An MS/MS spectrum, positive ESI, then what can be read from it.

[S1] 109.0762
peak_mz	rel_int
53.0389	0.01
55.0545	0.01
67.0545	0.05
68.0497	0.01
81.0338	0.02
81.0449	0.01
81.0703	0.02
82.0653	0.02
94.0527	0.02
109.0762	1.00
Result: Ion C6H9N2+, likely [M+H]+ of C6H8N2; structure open. (p = 0.99). RT = 170 s Energy setting: 30.
Possible structures for C6H8N2 [M+H]+ (probability): 2-Ethylpyrazine, CCc1cnccn1, p=0.38 | 2,6-dimethylpyrazine, Cc1cncc(C)n1, p=0.05 | 7-methyl-1H-1,4-diazepine, CC1=CC=NC=CN1, p=0.04 | none of these, p=0.53
Annotated peaks: 53.0389 C4H5+ loss of C2H4N2 | 55.0545 C4H7+ loss of C2H2N2 | 67.0545 C5H7+ loss of CH2N2 | 68.0497 C4H6N+ loss of C2H3N | 81.0449 C4H5N2+ loss of C2H4 | 82.0653 C5H8N+ loss of HCN | 94.0527 C5H6N2+• | 109.0762 C6H9N2+ (precursor)

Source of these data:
Source: Arabidopsis thaliana
MS platform: Thermo Q Exactive HF hybrid Orbitrap
Sample: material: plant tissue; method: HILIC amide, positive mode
Study: Arabidopsis Nit1 knockout metabolomics
